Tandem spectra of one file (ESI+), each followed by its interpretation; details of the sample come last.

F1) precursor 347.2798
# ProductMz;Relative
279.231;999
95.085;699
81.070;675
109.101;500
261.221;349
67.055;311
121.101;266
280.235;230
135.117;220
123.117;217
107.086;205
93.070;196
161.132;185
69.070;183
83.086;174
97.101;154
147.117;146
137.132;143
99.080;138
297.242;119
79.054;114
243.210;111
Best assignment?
Ion C19H39O5+, likely [M+H]+ of C19H38O5; structure open. Likely class: Fatty Acyls. Retention 4.4 min.
Assigned peaks: 297.242: C18H33O3+ (CH6O2 lost) | 279.231: C18H31O2+ (CH8O3 lost) | 261.221: C18H29O+ (CH10O4 lost) | 243.210: C18H27+ | 161.132: C12H17+ | 147.117: C11H15+ | 137.132: C10H17+ | 135.117: C10H15+ | 123.117: C9H15+ | 109.101: C8H13+ | 107.086: C8H11+ | 99.080: C6H11O+ | 97.101: C7H13+ | 95.085: C7H11+ | 93.070: C7H9+ | 83.086: C6H11+ | 81.070: C6H9+ | 79.054: C6H7+ | 69.070: C5H9+ | 67.055: C5H7+
Chance of each structure for C19H38O5 [M+H]+: 0.04 methyl 9,10,18-trihydroxyoctadecanoate, COC(=O)CCCCCCCC(O)C(O)CCCCCCCCO | 0.04 9,18-dihydroxy-10-methoxyoctadecanoic acid, COC(CCCCCCCCO)C(O)CCCCCCCC(=O)O | 0.04 10,18-dihydroxy-9-methoxyoctadecanoic acid, COC(CCCCCCCC(=O)O)C(O)CCCCCCCCO | 0.88 other

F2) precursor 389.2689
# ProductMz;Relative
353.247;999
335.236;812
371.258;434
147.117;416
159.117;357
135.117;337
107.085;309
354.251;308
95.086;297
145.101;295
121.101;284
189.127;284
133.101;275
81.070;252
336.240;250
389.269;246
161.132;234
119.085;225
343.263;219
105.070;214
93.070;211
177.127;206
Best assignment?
The ion is C24H37O4+. Likely class: Steroids and steroid derivatives. Retention 4.2 min.
Assigned peaks: 389.269: C24H37O4+ (precursor) | 371.258: C24H35O3+ (H2O lost) | 353.247: C24H33O2+ (2 H2O lost) | 343.263: C23H35O2+ (CH2O2 lost) | 335.236: C24H31O+ (3 H2O lost) | 189.127: C13H17O+ | 177.127: C12H17O+ | 161.132: C12H17+ | 159.117: C12H15+ | 147.117: C11H15+ | 145.101: C11H13+ | 135.117: C10H15+ | 133.101: C10H13+ | 119.085: C9H11+ | 107.085: C8H11+ | 105.070: C8H9+ | 95.086: C7H11+ | 93.070: C7H9+ | 81.070: C6H9+

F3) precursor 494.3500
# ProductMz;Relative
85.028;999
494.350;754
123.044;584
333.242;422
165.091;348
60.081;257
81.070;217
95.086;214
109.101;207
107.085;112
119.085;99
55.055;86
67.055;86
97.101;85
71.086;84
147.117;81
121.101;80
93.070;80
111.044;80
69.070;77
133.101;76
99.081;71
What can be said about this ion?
Level 3: CAR 21:4;O2 | C28H47NO6 | [M+H]+. Only the carbons, unsaturation and extra oxygens of the chain are known. Retention 4.6 min.
Assigned peaks: 494.350: C28H48NO6+ (precursor) | 333.242: C21H33O3+ | 165.091: C10H13O2+ | 147.117: C11H15+ | 133.101: C10H13+ | 123.044: C7H7O2+ | 119.085: C9H11+ | 111.044: C6H7O2+ | 109.101: C8H13+ | 107.085: C8H11+ | 99.081: C6H11O+ | 97.101: C7H13+ | 95.086: C7H11+ | 93.070: C7H9+ | 85.028: C4H5O2+ | 81.070: C6H9+ | 71.086: C5H11+ | 69.070: C5H9+ | 67.055: C5H7+ | 60.081: C3H10N+ | 55.055: C4H7+

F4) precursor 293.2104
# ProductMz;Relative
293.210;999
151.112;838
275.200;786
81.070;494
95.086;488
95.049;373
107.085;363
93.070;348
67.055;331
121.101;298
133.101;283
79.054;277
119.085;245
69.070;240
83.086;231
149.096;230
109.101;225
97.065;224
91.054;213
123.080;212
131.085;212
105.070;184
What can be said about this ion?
The ion is C18H29O3+. Likely class: Fatty Acyls. Retention 4.3 min.
Assigned peaks: 293.210: C18H29O3+ (precursor) | 275.200: C18H27O2+ (H2O lost) | 151.112: C10H15O+ | 149.096: C10H13O+ | 133.101: C10H13+ | 131.085: C10H11+ | 123.080: C8H11O+ | 119.085: C9H11+ | 109.101: C8H13+ | 107.085: C8H11+ | 105.070: C8H9+ | 97.065: C6H9O+ | 95.086: C7H11+ | 95.049: C6H7O+ | 93.070: C7H9+ | 91.054: C7H7+ | 83.086: C6H11+ | 81.070: C6H9+ | 79.054: C6H7+ | 69.070: C5H9+ | 67.055: C5H7+

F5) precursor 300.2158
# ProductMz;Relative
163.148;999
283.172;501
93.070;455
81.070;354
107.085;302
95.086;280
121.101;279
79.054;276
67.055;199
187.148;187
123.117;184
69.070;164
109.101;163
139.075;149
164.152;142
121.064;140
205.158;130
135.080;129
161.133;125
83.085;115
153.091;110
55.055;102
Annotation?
Ion C16H30NO4+, likely [M+NH4]+ of C16H26O4; structure open. Retention 4.2 min.
Assigned peaks: 205.158: C14H21O+ (C2H9NO3 lost) | 187.148: C14H19+ | 163.148: C12H19+ | 161.133: C12H17+ | 153.091: C9H13O2+ | 139.075: C8H11O2+ | 135.080: C9H11O+ | 123.117: C9H15+ | 121.064: C8H9O+ | 109.101: C8H13+ | 107.085: C8H11+ | 95.086: C7H11+ | 93.070: C7H9+ | 83.085: C6H11+ | 81.070: C6H9+ | 79.054: C6H7+ | 69.070: C5H9+ | 67.055: C5H7+ | 55.055: C4H7+

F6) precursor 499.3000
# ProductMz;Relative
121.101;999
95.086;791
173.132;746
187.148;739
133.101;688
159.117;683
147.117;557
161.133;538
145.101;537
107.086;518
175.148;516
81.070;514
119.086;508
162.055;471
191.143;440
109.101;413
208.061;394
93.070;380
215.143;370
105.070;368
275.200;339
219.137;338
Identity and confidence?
The ion is C30H43O6+. Likely class: Prenol lipids. Retention 4.3 min.
Assigned peaks: 275.200: C18H27O2+ | 219.137: C14H19O2+ | 215.143: C15H19O+ | 191.143: C13H19O+ | 187.148: C14H19+ | 175.148: C13H19+ | 173.132: C13H17+ | 161.133: C12H17+ | 159.117: C12H15+ | 147.117: C11H15+ | 145.101: C11H13+ | 133.101: C10H13+ | 119.086: C9H11+ | 109.101: C8H13+ | 107.086: C8H11+ | 105.070: C8H9+ | 95.086: C7H11+ | 93.070: C7H9+ | 81.070: C6H9+

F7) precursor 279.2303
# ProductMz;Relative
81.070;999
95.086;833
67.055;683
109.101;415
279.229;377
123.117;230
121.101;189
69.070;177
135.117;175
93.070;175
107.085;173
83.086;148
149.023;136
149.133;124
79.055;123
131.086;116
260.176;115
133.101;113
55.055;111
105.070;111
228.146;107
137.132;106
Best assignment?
The ion is C18H31O2+. Likely class: Fatty Acyls. Retention 4.0 min.
Assigned peaks: 279.229: C18H31O2+ (precursor) | 149.133: C11H17+ | 137.132: C10H17+ | 135.117: C10H15+ | 133.101: C10H13+ | 131.086: C10H11+ | 123.117: C9H15+ | 109.101: C8H13+ | 107.085: C8H11+ | 105.070: C8H9+ | 95.086: C7H11+ | 93.070: C7H9+ | 83.086: C6H11+ | 81.070: C6H9+ | 79.055: C6H7+ | 69.070: C5H9+ | 67.055: C5H7+ | 55.055: C4H7+

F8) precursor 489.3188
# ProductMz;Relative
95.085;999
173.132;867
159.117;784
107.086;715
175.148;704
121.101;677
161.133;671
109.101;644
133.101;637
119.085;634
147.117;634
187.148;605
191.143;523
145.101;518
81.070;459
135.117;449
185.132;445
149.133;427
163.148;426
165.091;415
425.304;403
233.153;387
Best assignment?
Ion C29H45O6+, likely [M+H]+ of C29H44O6; structure open. Retention 4.5 min.
Assigned peaks: 425.304: C28H41O3+ (CH2O2 + H2O lost) | 233.153: C15H21O2+ | 191.143: C13H19O+ | 187.148: C14H19+ | 185.132: C14H17+ | 175.148: C13H19+ | 173.132: C13H17+ | 165.091: C10H13O2+ | 163.148: C12H19+ | 161.133: C12H17+ | 159.117: C12H15+ | 149.133: C11H17+ | 147.117: C11H15+ | 145.101: C11H13+ | 135.117: C10H15+ | 133.101: C10H13+ | 119.085: C9H11+ | 109.101: C8H13+ | 107.086: C8H11+ | 95.085: C7H11+ | 81.070: C6H9+
Chance of each structure for C29H44O6 [M+H]+: 0.28 CC1(C)CCC2(C(=O)O)CCC3=C(CCC4C3(C)CCC3C4(C)CC(O)C(O)C3(C)C(=O)O)C2C1 | 0.72 other

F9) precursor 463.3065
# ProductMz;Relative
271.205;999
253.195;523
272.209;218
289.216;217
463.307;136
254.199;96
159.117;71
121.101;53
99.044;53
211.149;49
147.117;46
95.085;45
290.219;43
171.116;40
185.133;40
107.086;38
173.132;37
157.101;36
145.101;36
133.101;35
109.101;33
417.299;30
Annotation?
Ion C27H43O6+, likely [M+H]+ of C27H42O6; structure open. Retention 4.4 min.
Assigned peaks: 463.307: C27H43O6+ (precursor) | 289.216: C19H29O2+ | 271.205: C19H27O+ | 253.195: C19H25+ | 211.149: C16H19+ | 185.133: C14H17+ | 171.116: C13H15+ | 159.117: C12H15+ | 147.117: C11H15+ | 99.044: C5H7O2+ | 95.085: C7H11+

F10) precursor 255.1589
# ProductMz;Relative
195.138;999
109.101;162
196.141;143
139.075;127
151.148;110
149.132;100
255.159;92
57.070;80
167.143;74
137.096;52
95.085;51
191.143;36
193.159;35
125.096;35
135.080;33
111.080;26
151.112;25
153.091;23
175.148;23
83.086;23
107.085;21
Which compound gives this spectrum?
Ion C14H23O4+, likely [M+H]+ of C14H22O4; structure open. Retention 4.2 min.
Assigned peaks: 255.159: C14H23O4+ (precursor) | 195.138: C12H19O2+ (C2H4O2 lost) | 167.143: C11H19O+ (C3H4O3 lost) | 151.148: C11H19+ | 149.132: C11H17+ | 139.075: C8H11O2+ | 137.096: C9H13O+ | 109.101: C8H13+ | 95.085: C7H11+ | 57.070: C4H9+

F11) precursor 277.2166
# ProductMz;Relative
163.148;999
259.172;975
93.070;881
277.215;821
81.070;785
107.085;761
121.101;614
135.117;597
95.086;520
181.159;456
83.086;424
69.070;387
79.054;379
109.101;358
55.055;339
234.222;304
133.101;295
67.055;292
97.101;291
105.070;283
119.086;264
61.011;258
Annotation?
The ion is C18H29O2+. Likely class: Fatty Acyls. Retention 4.1 min.
Assigned peaks: 277.215: C18H29O2+ (precursor) | 181.159: C12H21O+ (C6H8O lost) | 163.148: C12H19+ | 135.117: C10H15+ | 133.101: C10H13+ | 119.086: C9H11+ | 109.101: C8H13+ | 107.085: C8H11+ | 105.070: C8H9+ | 97.101: C7H13+ | 95.086: C7H11+ | 93.070: C7H9+ | 83.086: C6H11+ | 81.070: C6H9+ | 79.054: C6H7+ | 69.070: C5H9+ | 67.055: C5H7+ | 55.055: C4H7+

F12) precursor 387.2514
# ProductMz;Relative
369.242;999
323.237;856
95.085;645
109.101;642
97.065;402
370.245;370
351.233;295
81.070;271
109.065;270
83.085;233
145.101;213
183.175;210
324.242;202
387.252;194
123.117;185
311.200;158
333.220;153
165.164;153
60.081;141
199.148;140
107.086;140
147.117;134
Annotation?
Ion C24H35O4+, likely [M+H]+ of C24H34O4; structure open. Likely class: Steroids and steroid derivatives. Retention 4.4 min.
Assigned peaks: 387.252: C24H35O4+ (precursor) | 369.242: C24H33O3+ (H2O lost) | 351.233: C24H31O2+ (2 H2O lost) | 333.220: C24H29O+ (3 H2O lost) | 323.237: C23H31O+ (CH2O2 + H2O lost) | 311.200: C21H27O2+ (C3H8O2 lost) | 199.148: C15H19+ | 183.175: C12H23O+ | 165.164: C12H21+ | 147.117: C11H15+ | 145.101: C11H13+ | 123.117: C9H15+ | 109.101: C8H13+ | 109.065: C7H9O+ | 107.086: C8H11+ | 97.065: C6H9O+ | 95.085: C7H11+ | 83.085: C6H11+ | 81.070: C6H9+
Chance of each structure for C24H34O4 [M+H]+: 0.41 3,12-Dioxochol-4-en-24-oic Acid, CC(CCC(=O)O)C1CCC2C3CCC4=CC(=O)CCC4(C)C3CC(=O)C12C | 0.59 other

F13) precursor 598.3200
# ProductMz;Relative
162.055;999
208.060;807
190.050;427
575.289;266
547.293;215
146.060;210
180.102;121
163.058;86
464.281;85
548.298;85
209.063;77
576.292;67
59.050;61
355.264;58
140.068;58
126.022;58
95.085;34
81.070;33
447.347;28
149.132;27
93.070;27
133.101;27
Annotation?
Not annotated. Retention 4.6 min.

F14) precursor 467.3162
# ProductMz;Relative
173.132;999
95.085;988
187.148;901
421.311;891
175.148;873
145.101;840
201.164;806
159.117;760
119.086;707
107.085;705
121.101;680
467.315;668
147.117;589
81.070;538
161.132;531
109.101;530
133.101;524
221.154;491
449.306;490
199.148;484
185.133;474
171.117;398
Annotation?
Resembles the [M+H-H2O]+ spectrum of Asiatic Acid (CC1CCC2(C(=O)O)CCC3(C)C(=CCC4C5(C)CC(O)C(O)C(C)(CO)C5CCC43C)C2C1C, m/z 471.3469); the precursor differs by -H4. Ion formula C30H43O4+. Treat the relationship as a lead only. Retention 4.4 min.
Assigned peaks: 467.315: C30H43O4+ (precursor) | 449.306: C30H41O3+ (H2O lost) | 421.311: C29H41O2+ (CH2O2 lost) | 201.164: C15H21+ | 199.148: C15H19+ | 187.148: C14H19+ | 185.133: C14H17+ | 175.148: C13H19+ | 173.132: C13H17+ | 171.117: C13H15+ | 161.132: C12H17+ | 159.117: C12H15+ | 147.117: C11H15+ | 145.101: C11H13+ | 133.101: C10H13+ | 119.086: C9H11+ | 109.101: C8H13+ | 107.085: C8H11+ | 95.085: C7H11+ | 81.070: C6H9+

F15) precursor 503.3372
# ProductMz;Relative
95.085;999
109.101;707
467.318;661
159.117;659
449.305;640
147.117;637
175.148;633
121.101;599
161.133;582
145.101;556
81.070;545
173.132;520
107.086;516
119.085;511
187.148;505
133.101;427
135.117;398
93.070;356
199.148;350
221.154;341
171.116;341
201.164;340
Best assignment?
The ion is C30H47O6+. Retention 4.5 min.
Assigned peaks: 467.318: C30H43O4+ (2 H2O lost) | 449.305: C30H41O3+ (3 H2O lost) | 221.154: C14H21O2+ | 201.164: C15H21+ | 199.148: C15H19+ | 187.148: C14H19+ | 175.148: C13H19+ | 173.132: C13H17+ | 171.116: C13H15+ | 161.133: C12H17+ | 159.117: C12H15+ | 147.117: C11H15+ | 145.101: C11H13+ | 135.117: C10H15+ | 133.101: C10H13+ | 119.085: C9H11+ | 109.101: C8H13+ | 107.086: C8H11+ | 95.085: C7H11+ | 93.070: C7H9+ | 81.070: C6H9+
Chance of each structure for C30H46O6 [M+H]+: 0.06 3,4-Secocucurbita-4,24-diene-3,26,29-trioic acid, CC(=CCCC(C)C1CCC2(C)C3CCC(=C(C)C(=O)O)C(CCC(=O)O)C3(C)CCC12C)C(=O)O | 0.04 ilexgeninA, CC1CCC2(C(=O)O)CCC3(C)C(=CCC4C5(C)CCC(O)C(C)(C(=O)O)C5CCC43C)C2C1(C)O | 0.90 other

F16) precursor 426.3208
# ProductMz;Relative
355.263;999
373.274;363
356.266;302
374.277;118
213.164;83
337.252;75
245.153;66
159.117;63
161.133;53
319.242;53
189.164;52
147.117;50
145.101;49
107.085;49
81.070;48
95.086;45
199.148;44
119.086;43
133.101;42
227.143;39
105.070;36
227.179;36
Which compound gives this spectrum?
cholic acid, C24H40O5, [M+NH4]+, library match (level 2). SMILES CC(CCC(=O)O)C1CCC2C3C(O)CC4CC(O)CCC4(C)C3CC(O)C12C. (Lipids and lipid-like molecules / Steroids and steroid derivatives). Retention 4.3 min.
Assigned peaks: 373.274: C24H37O3+ (2 H2O + NH3 lost) | 355.263: C24H35O2+ (H9NO3 lost) | 337.252: C24H33O+ (H11NO4 lost) | 227.179: C17H23+ | 227.143: C16H19O+ | 213.164: C16H21+ | 199.148: C15H19+ | 161.133: C12H17+ | 159.117: C12H15+ | 147.117: C11H15+ | 145.101: C11H13+ | 133.101: C10H13+ | 119.086: C9H11+ | 107.085: C8H11+ | 105.070: C8H9+ | 95.086: C7H11+ | 81.070: C6H9+

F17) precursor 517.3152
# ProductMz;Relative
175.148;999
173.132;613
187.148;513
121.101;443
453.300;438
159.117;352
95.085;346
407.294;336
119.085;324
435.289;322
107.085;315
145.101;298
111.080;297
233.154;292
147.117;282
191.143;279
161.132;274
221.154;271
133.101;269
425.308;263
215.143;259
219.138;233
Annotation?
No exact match. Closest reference: ilexgeninA, CC1CCC2(C(=O)O)CCC3(C)C(=CCC4C5(C)CCC(O)C(C)(C(=O)O)C5CCC43C)C2C1(C)O ([M+H]+ 503.3367), shifted by +13.9793 (+O -H2). Ion C30H45O7+, neutral C30H44O7. Likely change: CH2 oxidized to a carbonyl. The formula is firmer than the structure. Retention 4.3 min.
Assigned peaks: 453.300: C29H41O4+ (CH2O2 + H2O lost) | 435.289: C29H39O3+ (CH6O4 lost) | 407.294: C28H39O2+ | 233.154: C15H21O2+ | 221.154: C14H21O2+ | 219.138: C14H19O2+ | 215.143: C15H19O+ | 191.143: C13H19O+ | 187.148: C14H19+ | 175.148: C13H19+ | 173.132: C13H17+ | 161.132: C12H17+ | 159.117: C12H15+ | 147.117: C11H15+ | 145.101: C11H13+ | 133.101: C10H13+ | 119.085: C9H11+ | 107.085: C8H11+ | 95.085: C7H11+

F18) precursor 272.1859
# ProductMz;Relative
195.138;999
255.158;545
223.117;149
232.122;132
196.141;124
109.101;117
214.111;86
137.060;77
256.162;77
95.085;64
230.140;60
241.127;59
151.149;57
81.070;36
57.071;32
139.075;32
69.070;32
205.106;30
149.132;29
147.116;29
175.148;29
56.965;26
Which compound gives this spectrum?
Ion C14H26NO4+, likely [M+NH4]+ of C14H22O4; structure open. Retention 4.2 min.
Assigned peaks: 255.158: C14H23O4+ (NH3 lost) | 230.140: C11H20NO4+ (C3H6 lost) | 195.138: C12H19O2+ (C2H7NO2 lost) | 151.149: C11H19+ | 137.060: C8H9O2+ | 109.101: C8H13+ | 95.085: C7H11+
Chance of each structure for C14H22O4 [M+NH4]+: 0.16 CCC1(C(C)C)OC(=O)C(=C(C)OC(C)=O)C1C | 0.06 CC(C)(C)CC(C)(C)C1=CC(=O)OC1CC(=O)O | 0.05 CCC1(CC)OC(=O)C(=C(C)OC(C)=O)C1(C)C | 0.73 other

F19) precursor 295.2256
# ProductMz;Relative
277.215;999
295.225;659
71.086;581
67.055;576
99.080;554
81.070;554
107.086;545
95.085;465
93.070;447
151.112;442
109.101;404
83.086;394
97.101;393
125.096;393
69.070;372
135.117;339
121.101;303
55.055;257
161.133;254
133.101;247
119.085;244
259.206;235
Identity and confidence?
The ion is C18H31O3+. Retention 4.2 min.
Assigned peaks: 295.225: C18H31O3+ (precursor) | 277.215: C18H29O2+ (H2O lost) | 259.206: C18H27O+ (2 H2O lost) | 161.133: C12H17+ | 151.112: C10H15O+ | 135.117: C10H15+ | 133.101: C10H13+ | 125.096: C8H13O+ | 119.085: C9H11+ | 109.101: C8H13+ | 107.086: C8H11+ | 99.080: C6H11O+ | 97.101: C7H13+ | 95.085: C7H11+ | 93.070: C7H9+ | 83.086: C6H11+ | 81.070: C6H9+ | 71.086: C5H11+ | 69.070: C5H9+ | 67.055: C5H7+ | 55.055: C4H7+

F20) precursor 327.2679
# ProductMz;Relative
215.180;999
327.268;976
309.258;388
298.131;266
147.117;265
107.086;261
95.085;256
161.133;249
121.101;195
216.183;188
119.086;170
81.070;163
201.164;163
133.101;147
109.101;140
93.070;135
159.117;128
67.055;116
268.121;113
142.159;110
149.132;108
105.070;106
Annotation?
The ion is C23H35O+. Retention 4.4 min.
Assigned peaks: 327.268: C23H35O+ (precursor) | 309.258: C23H33+ (H2O lost) | 215.180: C16H23+ | 201.164: C15H21+ | 161.133: C12H17+ | 159.117: C12H15+ | 149.132: C11H17+ | 147.117: C11H15+ | 133.101: C10H13+ | 119.086: C9H11+ | 109.101: C8H13+ | 107.086: C8H11+ | 105.070: C8H9+ | 95.085: C7H11+ | 93.070: C7H9+ | 81.070: C6H9+ | 67.055: C5H7+

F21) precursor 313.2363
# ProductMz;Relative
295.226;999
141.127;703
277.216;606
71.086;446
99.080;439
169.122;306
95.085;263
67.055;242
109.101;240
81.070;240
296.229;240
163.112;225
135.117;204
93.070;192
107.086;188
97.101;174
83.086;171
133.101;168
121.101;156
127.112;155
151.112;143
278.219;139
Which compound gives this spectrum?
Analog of FA 18:2;O; mass difference +15.9949, +O. So [M+H]+ of C18H32O4. Probably an extra oxygen (hydroxylated or oxidized form); the site is not known. The scaffold is a hypothesis. Retention 4.2 min.
Assigned peaks: 295.226: C18H31O3+ (H2O lost) | 277.216: C18H29O2+ (2 H2O lost) | 169.122: C10H17O2+ | 163.112: C11H15O+ | 151.112: C10H15O+ | 135.117: C10H15+ | 133.101: C10H13+ | 127.112: C8H15O+ | 109.101: C8H13+ | 107.086: C8H11+ | 99.080: C6H11O+ | 97.101: C7H13+ | 95.085: C7H11+ | 93.070: C7H9+ | 83.086: C6H11+ | 81.070: C6H9+ | 71.086: C5H11+ | 67.055: C5H7+

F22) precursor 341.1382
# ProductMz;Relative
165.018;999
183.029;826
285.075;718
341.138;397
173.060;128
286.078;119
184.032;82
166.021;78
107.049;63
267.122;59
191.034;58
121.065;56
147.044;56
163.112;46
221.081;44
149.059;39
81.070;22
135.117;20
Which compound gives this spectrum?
Level 3: C20H20O5 | [M+H]+ | 8-Prenylnaringenin or isomer | c1(CC=C(C)C)c(O)cc(O)c2c1OC(c1ccc(O)cc1)CC2=O Alternative with the same formula: 6-Prenylnaringenin (CC(C)=CCc1c(O)cc2c(c1O)C(=O)CC(c1ccc(O)cc1)O2). Belongs to Flavonoids. Retention 4.6 min.
Assigned peaks: 341.138: C20H21O5+ (precursor) | 285.075: C16H13O5+ (C4H8 lost) | 221.081: C12H13O4+ | 191.034: C10H7O4+ | 183.029: C8H7O5+ | 165.018: C8H5O4+ | 147.044: C9H7O2+ | 121.065: C8H9O+ | 107.049: C7H7O+

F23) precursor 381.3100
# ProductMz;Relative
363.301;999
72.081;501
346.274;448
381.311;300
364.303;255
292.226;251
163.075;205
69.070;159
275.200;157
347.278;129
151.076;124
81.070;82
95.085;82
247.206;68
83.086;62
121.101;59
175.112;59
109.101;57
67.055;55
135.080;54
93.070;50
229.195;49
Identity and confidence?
Ion C22H41N2O3+, likely [M+H]+ of C22H40N2O3; structure open. Retention 4.2 min.
Assigned peaks: 381.311: C22H41N2O3+ (precursor) | 363.301: C22H39N2O2+ (H2O lost) | 346.274: C22H36NO2+ (H2O + NH3 lost) | 292.226: C18H30NO2+ (C4H11NO lost) | 247.206: C17H27O+ | 175.112: C12H15O+ | 163.075: C10H11O2+ | 151.076: C9H11O2+ | 135.080: C9H11O+ | 109.101: C8H13+ | 95.085: C7H11+ | 93.070: C7H9+ | 83.086: C6H11+ | 81.070: C6H9+ | 72.081: C4H10N+ | 69.070: C5H9+ | 67.055: C5H7+

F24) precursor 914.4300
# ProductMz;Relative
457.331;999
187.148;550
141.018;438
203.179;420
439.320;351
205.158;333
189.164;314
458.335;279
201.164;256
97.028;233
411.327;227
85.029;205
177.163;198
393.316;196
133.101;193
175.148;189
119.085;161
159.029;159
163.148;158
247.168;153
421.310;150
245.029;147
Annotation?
Ion C44H68NO19+, likely [M+NH4]+ of C44H64O19; structure open. Retention 4.3 min.
Assigned peaks: 457.331: C29H45O4+ | 439.320: C29H43O3+ | 421.310: C29H41O2+ | 411.327: C28H43O2+ | 393.316: C28H41O+ | 247.168: C16H23O2+ | 245.029: C9H9O8+ | 205.158: C14H21O+ | 203.179: C15H23+ | 201.164: C15H21+ | 189.164: C14H21+ | 187.148: C14H19+ | 177.163: C13H21+ | 175.148: C13H19+ | 163.148: C12H19+ | 159.029: C6H7O5+ | 141.018: C6H5O4+ | 133.101: C10H13+ | 119.085: C9H11+ | 97.028: C5H5O2+ | 85.029: C4H5O2+

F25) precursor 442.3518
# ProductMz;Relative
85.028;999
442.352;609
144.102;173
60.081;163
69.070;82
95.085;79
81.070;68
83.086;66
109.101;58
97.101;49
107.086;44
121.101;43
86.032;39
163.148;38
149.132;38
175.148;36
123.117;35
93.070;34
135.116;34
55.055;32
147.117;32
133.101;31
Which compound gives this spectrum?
Lipid: CAR 18:1;O (C25H47NO5, [M+H]+). Retention 4.6 min.
Assigned peaks: 442.352: C25H48NO5+ (precursor) | 144.102: C7H14NO2+ | 109.101: C8H13+ | 107.086: C8H11+ | 97.101: C7H13+ | 95.085: C7H11+ | 85.028: C4H5O2+ | 83.086: C6H11+ | 81.070: C6H9+ | 69.070: C5H9+ | 60.081: C3H10N+

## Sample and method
Species: Mus musculus
MS platform: Q Exactive
Preparation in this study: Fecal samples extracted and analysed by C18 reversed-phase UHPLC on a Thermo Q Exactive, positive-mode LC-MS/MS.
Treatment: control (no sleep disruption)
Time: before sleep disruption
Medium: regular chow diet
Latitude and longitude as deposited: 42.06 N, 87.67 W
Method: C18 RP UHPLC, Q Exactive, positive mode
Material: feces
Strain: C57BL/6N
Dataset: ONR MouseStudy
Keywords: Sleep Disruption
